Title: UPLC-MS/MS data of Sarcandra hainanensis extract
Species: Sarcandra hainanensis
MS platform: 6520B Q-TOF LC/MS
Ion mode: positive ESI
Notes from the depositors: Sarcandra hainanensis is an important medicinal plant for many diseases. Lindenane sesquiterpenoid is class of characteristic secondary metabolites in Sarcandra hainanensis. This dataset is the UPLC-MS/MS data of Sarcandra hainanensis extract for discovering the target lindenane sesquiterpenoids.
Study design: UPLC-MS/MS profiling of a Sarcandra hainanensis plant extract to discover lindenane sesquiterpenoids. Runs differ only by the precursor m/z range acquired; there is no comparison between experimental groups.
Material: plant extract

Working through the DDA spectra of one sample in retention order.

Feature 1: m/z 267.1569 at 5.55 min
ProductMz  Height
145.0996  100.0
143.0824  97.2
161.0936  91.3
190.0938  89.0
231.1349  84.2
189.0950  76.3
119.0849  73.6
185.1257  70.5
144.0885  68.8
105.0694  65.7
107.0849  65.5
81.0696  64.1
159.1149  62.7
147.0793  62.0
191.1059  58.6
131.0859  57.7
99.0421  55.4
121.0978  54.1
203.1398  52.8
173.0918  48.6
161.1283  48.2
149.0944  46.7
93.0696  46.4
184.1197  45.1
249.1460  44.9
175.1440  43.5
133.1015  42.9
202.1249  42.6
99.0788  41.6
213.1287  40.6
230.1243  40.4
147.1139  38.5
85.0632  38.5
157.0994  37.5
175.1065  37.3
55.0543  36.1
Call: Fragment formulas: 231.1349 C15H19O2+, 119.0849 C9H11+, 105.0694 C8H9+. Ion formula C15H23O4+; adduct and structure open.

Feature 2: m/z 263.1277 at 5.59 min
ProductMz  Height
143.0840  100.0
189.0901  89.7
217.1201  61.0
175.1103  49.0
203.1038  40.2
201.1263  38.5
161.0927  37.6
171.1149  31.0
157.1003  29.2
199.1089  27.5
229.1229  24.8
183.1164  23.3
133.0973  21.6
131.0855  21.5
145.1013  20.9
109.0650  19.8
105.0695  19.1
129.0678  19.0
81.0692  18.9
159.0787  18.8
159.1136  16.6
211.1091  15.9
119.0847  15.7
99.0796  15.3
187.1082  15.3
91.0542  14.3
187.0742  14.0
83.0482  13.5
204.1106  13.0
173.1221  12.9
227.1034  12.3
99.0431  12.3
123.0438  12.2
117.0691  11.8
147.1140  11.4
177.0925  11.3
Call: Main product ions: 217.1201 C14H17O2+, 189.0901 C12H13O2+, 175.1103 C12H15O+, 143.0840 C11H11+. Ion C15H19O4+, likely [M+H]+ of C15H18O4; structure open.

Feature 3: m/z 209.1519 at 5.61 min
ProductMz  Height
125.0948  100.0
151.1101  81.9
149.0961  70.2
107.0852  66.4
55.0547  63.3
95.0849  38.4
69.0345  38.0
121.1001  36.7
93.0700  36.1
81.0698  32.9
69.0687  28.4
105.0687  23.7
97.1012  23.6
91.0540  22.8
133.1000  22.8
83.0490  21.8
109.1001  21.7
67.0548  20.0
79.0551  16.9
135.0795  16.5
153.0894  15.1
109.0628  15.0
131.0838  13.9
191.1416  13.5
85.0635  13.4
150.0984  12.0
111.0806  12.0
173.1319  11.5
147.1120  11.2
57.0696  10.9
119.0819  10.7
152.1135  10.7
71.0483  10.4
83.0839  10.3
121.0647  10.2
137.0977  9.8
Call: Ion formula C13H21O2+; adduct and structure open.

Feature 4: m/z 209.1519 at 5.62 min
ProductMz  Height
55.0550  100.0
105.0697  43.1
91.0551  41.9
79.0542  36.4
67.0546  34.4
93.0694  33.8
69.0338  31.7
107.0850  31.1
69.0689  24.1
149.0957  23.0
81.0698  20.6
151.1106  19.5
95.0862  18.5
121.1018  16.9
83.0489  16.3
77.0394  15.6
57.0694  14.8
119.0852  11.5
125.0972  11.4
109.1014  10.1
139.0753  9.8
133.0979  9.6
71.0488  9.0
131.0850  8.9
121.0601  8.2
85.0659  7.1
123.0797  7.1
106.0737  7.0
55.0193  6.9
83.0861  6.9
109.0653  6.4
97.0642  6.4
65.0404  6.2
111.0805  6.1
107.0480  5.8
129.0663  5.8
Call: Ion formula C13H21O2+; adduct and structure open.

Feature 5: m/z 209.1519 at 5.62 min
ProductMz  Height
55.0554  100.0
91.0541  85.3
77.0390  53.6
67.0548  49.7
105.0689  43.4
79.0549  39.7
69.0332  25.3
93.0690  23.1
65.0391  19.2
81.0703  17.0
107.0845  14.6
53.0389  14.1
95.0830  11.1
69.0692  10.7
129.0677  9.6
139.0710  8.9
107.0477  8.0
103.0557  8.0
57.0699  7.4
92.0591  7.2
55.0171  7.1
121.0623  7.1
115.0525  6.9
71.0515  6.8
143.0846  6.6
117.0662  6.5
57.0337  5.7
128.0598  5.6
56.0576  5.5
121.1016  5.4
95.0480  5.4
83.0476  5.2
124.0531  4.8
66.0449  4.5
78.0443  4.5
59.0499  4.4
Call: Main product ions: 91.0541 C7H7+, 77.0390 C6H5+, 67.0548 C5H7+, 55.0554 C4H7+. Ion formula C13H21O2+; adduct and structure open.

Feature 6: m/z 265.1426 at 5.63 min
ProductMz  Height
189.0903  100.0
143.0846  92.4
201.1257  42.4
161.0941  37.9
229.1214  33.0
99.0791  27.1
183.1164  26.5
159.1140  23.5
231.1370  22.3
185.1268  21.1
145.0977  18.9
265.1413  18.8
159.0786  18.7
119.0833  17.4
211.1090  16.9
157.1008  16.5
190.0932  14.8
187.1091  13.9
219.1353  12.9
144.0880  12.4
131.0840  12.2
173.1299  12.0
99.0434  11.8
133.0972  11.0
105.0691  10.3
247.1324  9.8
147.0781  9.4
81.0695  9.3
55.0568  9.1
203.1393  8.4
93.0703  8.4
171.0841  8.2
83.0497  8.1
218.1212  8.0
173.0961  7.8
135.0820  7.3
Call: Ion formula C15H21O4+; adduct and structure open.

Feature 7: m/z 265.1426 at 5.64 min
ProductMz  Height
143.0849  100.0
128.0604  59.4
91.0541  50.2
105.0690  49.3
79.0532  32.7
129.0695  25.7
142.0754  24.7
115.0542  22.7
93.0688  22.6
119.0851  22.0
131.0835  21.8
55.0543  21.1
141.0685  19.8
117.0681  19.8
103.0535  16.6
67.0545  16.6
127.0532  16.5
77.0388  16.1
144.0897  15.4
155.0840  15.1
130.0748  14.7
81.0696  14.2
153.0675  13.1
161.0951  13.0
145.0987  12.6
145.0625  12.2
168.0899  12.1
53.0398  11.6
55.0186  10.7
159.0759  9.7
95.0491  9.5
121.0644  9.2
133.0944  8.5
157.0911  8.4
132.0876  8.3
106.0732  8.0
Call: Fragment formulas: 143.0849 C11H11+, 115.0542 C9H7+, 105.0690 C8H9+, 93.0688 C7H9+, 91.0541 C7H7+, 79.0532 C6H7+. Ion formula C15H21O4+; adduct and structure open.

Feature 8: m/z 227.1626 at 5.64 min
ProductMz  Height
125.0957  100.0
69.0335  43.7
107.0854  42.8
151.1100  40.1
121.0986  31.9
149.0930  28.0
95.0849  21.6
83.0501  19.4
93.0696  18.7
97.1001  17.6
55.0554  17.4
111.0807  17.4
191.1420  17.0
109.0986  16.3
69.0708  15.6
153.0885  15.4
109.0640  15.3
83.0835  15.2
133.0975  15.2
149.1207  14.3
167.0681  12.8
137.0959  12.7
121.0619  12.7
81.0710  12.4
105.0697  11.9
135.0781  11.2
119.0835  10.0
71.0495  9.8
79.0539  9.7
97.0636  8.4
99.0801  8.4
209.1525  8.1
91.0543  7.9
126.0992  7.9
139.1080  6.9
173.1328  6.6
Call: Peaks explained: 125.0957 C8H13O+, 107.0854 C8H11+, 69.0335 C4H5O+. Ion C13H23O3+, likely [M+H]+ of C13H22O3; structure open.

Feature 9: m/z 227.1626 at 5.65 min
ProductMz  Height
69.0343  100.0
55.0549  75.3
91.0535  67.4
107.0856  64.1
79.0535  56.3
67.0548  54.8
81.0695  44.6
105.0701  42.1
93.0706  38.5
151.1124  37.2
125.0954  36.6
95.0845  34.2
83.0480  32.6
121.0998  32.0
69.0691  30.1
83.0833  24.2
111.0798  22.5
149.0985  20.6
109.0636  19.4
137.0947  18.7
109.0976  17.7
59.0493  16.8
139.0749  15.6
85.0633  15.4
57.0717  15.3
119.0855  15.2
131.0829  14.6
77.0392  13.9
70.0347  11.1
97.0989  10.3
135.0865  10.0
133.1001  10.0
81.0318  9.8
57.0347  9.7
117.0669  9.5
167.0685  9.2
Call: Peaks explained: 69.0343 C4H5O+, 55.0549 C4H7+. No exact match. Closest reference: Jasmonic acid, CCC=CCC1C(=O)CCC1CC(=O)O ([M+H]+ 211.1329), shifted by +16.0313 (+CH4). Ion C13H23O3+, neutral C13H22O3. The scaffold is a hypothesis.

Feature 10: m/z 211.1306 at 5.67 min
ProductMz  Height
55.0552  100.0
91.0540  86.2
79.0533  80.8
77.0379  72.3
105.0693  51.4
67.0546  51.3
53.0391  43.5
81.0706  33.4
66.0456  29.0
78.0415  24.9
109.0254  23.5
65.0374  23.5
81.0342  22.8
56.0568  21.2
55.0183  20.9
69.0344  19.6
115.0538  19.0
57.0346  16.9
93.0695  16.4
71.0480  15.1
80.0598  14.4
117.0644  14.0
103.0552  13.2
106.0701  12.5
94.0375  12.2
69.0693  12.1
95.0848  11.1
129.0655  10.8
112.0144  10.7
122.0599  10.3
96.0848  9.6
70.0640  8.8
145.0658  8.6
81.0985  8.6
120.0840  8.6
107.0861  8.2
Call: Assigned ions: 91.0540 C7H7+, 55.0552 C4H7+. Ion C12H19O3+, likely [M+H]+ of C12H18O3; structure open.

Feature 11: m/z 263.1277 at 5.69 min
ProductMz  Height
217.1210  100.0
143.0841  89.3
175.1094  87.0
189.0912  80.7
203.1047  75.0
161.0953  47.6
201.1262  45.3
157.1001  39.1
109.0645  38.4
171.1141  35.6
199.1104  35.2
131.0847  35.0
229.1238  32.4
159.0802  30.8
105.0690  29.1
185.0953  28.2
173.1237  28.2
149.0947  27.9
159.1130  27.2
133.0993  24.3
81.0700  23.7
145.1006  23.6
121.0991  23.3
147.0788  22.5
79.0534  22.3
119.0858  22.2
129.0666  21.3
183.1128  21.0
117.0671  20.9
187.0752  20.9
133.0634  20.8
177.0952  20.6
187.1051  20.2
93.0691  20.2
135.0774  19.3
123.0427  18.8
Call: Main product ions: 217.1210 C14H17O2+, 203.1047 C13H15O2+, 189.0912 C12H13O2+, 175.1094 C12H15O+, 161.0953 C11H13O+, 143.0841 C11H11+. Ion C15H19O4+, likely [M+H]+ of C15H18O4; structure open.

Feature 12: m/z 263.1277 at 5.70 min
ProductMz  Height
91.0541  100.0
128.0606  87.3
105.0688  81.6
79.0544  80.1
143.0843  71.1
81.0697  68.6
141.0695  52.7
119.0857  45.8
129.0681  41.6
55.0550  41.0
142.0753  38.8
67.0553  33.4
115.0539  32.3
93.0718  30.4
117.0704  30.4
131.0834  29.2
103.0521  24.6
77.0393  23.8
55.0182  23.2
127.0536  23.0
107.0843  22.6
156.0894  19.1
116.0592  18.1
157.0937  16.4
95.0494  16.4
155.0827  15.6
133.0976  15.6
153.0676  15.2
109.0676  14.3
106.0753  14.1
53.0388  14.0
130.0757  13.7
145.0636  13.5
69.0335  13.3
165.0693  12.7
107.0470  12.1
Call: Assigned ions: 105.0688 C8H9+, 91.0541 C7H7+, 79.0544 C6H7+. Ion C15H19O4+, likely [M+H]+ of C15H18O4; structure open.

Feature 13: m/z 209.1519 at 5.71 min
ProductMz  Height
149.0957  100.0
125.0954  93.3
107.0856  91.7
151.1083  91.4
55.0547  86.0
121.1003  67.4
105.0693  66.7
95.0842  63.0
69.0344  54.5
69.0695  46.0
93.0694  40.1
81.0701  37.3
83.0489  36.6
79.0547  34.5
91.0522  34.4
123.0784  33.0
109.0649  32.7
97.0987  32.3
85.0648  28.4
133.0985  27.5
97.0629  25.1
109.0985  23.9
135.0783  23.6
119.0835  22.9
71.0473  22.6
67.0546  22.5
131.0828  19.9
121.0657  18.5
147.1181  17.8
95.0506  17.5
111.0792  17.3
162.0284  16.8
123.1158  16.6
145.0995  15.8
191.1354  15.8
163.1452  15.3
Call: Ion formula C13H21O2+; adduct and structure open.

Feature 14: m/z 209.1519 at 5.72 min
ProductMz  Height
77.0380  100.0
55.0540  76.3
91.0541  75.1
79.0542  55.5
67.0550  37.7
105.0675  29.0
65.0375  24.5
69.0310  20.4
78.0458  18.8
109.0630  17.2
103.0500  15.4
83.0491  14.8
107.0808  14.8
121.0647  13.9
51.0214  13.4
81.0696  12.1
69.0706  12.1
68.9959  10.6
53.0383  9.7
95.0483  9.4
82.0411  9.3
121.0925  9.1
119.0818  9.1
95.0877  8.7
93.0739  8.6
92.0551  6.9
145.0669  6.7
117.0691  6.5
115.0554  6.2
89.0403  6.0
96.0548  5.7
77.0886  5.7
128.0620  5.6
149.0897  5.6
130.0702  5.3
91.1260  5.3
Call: Peaks explained: 91.0541 C7H7+, 79.0542 C6H7+, 77.0380 C6H5+, 55.0540 C4H7+. Ion formula C13H21O2+; adduct and structure open.

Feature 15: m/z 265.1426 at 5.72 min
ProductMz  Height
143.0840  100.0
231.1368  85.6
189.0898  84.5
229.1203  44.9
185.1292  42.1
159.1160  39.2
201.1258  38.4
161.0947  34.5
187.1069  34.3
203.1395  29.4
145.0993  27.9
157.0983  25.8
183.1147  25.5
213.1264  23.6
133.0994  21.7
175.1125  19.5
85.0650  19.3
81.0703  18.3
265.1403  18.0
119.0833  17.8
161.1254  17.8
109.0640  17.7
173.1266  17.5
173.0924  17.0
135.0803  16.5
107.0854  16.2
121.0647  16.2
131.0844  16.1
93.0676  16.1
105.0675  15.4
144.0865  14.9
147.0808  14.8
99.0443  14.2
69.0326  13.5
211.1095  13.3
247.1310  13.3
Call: Assigned ions: 229.1203 C15H17O2+, 189.0898 C12H13O2+, 159.1160 C12H15+, 143.0840 C11H11+. Ion formula C15H21O4+; adduct and structure open.

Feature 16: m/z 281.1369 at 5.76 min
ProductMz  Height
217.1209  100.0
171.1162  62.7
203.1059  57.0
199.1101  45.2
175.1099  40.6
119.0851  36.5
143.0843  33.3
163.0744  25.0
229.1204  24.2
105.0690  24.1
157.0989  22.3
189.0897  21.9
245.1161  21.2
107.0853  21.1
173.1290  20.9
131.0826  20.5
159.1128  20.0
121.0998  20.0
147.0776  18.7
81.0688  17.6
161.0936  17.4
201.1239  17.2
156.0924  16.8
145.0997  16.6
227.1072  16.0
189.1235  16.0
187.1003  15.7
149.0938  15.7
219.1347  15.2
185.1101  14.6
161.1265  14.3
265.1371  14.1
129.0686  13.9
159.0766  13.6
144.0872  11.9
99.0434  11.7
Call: Main product ions: 217.1209 C14H17O2+, 171.1162 C13H15+. Ion formula C15H21O5+; adduct and structure open.

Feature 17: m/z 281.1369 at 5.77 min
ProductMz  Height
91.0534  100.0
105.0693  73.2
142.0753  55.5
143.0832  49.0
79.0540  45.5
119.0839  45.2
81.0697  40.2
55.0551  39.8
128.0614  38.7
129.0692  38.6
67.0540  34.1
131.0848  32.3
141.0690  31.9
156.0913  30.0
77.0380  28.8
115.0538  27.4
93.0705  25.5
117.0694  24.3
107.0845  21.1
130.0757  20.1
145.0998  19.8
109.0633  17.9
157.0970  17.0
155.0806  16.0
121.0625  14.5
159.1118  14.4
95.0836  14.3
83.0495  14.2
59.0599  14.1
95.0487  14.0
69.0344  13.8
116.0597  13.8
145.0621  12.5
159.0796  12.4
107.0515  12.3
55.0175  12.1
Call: Peaks explained: 105.0693 C8H9+, 91.0534 C7H7+, 79.0540 C6H7+. Ion C15H21O5+, likely [M+H]+ of C15H20O5; structure open.
Chance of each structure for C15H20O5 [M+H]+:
  Artemisitene, C=C1C(=O)OC2OC3(C)CCC4C(C)CCC1C24OO3, p=0.18
  something else, p=0.82

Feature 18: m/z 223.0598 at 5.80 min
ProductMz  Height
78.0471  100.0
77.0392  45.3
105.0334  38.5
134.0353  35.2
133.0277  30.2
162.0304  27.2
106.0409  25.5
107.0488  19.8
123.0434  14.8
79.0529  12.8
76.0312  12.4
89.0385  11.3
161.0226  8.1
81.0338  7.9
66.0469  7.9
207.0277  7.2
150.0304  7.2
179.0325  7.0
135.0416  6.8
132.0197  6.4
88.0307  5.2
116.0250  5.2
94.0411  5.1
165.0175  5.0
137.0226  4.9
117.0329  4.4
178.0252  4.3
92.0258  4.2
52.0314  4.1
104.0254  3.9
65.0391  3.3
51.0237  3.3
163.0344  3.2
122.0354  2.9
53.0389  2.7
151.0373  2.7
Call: Marker ions: 77.0392 phenyl. [M+H]+, C11H10O5, COc1cc2ccc(=O)oc2c(OC)c1O, Isofraxidin [level 2] The isomer Fraxidin (COc1cc2ccc(=O)oc2c(O)c1OC) fits about as well.
